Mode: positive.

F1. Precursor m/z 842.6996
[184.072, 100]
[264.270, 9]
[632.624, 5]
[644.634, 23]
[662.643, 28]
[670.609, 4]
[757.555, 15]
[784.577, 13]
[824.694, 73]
Level 4: C49H97NO7P+. It comes off at 8.4 min.
Peak assignments: m/z 184.072 C5H15NO4P+; m/z 264.270 C18H34N+; m/z 644.634 C43H82NO2+; m/z 662.643 C43H84NO3+; m/z 824.694 C49H95NO6P+ (loss of H2O)

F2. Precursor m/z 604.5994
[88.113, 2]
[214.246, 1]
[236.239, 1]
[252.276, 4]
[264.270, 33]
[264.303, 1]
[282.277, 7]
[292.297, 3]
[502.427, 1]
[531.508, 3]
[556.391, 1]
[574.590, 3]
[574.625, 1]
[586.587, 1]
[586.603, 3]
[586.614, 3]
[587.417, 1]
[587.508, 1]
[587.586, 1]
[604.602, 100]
Ion formula probably C40H78NO2+. Another ion of the same compound would help confirm this. It comes off at 8.5 min.
Peak assignments: m/z 88.113 C5H14N+; m/z 264.270 C18H34N+; m/z 282.277 C18H36NO+; m/z 574.590 C39H76NO+ (loss of CH2O); m/z 604.602 precursor

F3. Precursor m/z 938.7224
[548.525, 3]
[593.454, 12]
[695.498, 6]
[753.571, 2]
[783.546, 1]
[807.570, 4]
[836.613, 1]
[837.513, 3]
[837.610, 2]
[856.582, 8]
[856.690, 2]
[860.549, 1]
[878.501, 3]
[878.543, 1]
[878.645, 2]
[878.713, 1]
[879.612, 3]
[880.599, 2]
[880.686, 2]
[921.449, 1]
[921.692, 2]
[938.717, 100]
Lipid: TG 58:13 (C61H92O6, [M+NH4]+). It comes off at 9.5 min.
Peak assignments: m/z 593.454 C39H61O4+; m/z 695.498 C47H67O4+; m/z 836.613 C55H82NO5+; m/z 837.610 C55H81O6+; m/z 856.690 C60H90NO2+ (loss of CH6O4); m/z 880.686 C58H90NO5+ (loss of C3H6O); m/z 921.692 C61H93O6+ (loss of NH3); m/z 938.717 precursor

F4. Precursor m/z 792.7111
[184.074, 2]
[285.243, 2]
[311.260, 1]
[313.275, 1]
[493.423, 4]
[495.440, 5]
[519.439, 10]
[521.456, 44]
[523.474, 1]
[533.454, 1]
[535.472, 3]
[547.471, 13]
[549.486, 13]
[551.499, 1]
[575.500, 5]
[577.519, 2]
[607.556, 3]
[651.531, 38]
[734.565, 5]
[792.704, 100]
Likely formula C49H90O6 ([M+NH4]+, ion C49H94NO6+). It comes off at 9.9 min.
Peak assignments: m/z 285.243 C17H33O3+; m/z 493.423 C31H57O4+; m/z 495.440 C31H59O4+; m/z 519.439 C33H59O4+; m/z 521.456 C33H61O4+; m/z 535.472 C34H63O4+; m/z 547.471 C35H63O4+; m/z 549.486 C35H65O4+; m/z 575.500 C37H67O4+; m/z 577.519 C37H69O4+; m/z 792.704 precursor

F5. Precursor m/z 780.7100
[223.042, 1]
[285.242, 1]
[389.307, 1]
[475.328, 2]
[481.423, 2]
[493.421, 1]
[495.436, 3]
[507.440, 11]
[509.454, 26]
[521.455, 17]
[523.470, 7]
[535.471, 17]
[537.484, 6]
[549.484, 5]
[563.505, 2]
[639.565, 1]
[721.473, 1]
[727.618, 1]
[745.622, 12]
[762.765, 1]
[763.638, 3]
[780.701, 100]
Ion formula probably C48H94NO6+. It comes off at 9.9 min.
Peak assignments: m/z 389.307 C25H41O3+; m/z 481.423 C30H57O4+; m/z 507.440 C32H59O4+; m/z 509.454 C32H61O4+; m/z 521.455 C33H61O4+; m/z 523.470 C33H63O4+; m/z 535.471 C34H63O4+; m/z 537.484 C34H65O4+; m/z 549.484 C35H65O4+; m/z 563.505 C36H67O4+; m/z 780.701 precursor

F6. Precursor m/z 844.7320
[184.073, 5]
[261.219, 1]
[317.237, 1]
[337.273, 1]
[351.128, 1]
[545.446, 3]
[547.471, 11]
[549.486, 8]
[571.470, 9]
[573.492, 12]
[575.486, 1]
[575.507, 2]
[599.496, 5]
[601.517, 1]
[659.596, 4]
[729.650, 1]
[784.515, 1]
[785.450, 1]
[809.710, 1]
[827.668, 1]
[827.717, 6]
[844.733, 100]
The ion is best explained as C53H98NO6+. It comes off at 10.0 min.
Peak assignments: m/z 337.273 C21H37O3+; m/z 547.471 C35H63O4+; m/z 549.486 C35H65O4+; m/z 571.470 C37H63O4+; m/z 573.492 C37H65O4+; m/z 575.507 C37H67O4+; m/z 601.517 C39H69O4+; m/z 659.596 C43H79O4+; m/z 729.650 C51H85O2+; m/z 827.717 C53H95O6+ (loss of NH3); m/z 844.733 precursor

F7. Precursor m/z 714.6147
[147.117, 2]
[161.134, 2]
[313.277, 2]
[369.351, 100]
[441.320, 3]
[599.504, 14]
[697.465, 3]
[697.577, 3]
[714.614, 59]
Fragments are those of a cholesteryl ester. Mass fits CE 22:6, C49H76O2, as [M+NH4]+. The chain is known only by its carbons and double bonds. It comes off at 10.6 min.
Peak assignments: m/z 369.351 C27H45+; m/z 714.614 precursor

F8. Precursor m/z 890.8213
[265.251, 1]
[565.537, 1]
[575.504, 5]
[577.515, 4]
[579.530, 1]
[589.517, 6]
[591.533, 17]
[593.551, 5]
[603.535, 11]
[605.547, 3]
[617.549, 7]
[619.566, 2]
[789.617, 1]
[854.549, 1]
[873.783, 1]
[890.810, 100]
Likely formula C56H104O6 ([M+NH4]+, ion C56H108NO6+). It comes off at 10.7 min.
Peak assignments: m/z 575.504 C37H67O4+; m/z 577.515 C37H69O4+; m/z 589.517 C38H69O4+; m/z 591.533 C38H71O4+; m/z 593.551 C38H73O4+; m/z 603.535 C39H71O4+; m/z 605.547 C39H73O4+; m/z 617.549 C40H73O4+; m/z 619.566 C40H75O4+; m/z 890.810 precursor

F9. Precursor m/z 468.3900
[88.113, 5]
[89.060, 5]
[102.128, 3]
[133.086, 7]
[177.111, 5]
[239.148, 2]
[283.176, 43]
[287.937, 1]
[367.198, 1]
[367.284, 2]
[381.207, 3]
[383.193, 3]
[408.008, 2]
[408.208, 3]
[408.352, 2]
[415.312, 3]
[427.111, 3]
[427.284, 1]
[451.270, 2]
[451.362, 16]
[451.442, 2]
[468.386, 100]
Likely formula C24H50O7 ([M+NH4]+, ion C24H54NO7+). Class: Organooxygen compounds. It comes off at 15.5 min.
Peak assignments: m/z 239.148 C10H23O6+; m/z 283.176 C12H27O7+; m/z 451.362 C24H51O7+ (loss of NH3); m/z 468.386 precursor
Ranked candidates for C24H50O7 [M+NH4]+: 0.26 Hexaethylene glycol monododecyl ether, CCCCCCCCCCCCOCCOCCOCCOCCOCCOCCO; 0.04 CCCCCCCCCCC(C)OCCOCCOCCOCCOCCOCCO (in silico); 0.03 CCCCCCCC(CCCC)OCCOCCOCCOCCOCCOCCO; 0.67 something else

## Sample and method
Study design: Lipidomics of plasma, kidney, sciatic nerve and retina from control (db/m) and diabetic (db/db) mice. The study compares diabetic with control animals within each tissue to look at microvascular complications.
Run type: pooled QC
Study: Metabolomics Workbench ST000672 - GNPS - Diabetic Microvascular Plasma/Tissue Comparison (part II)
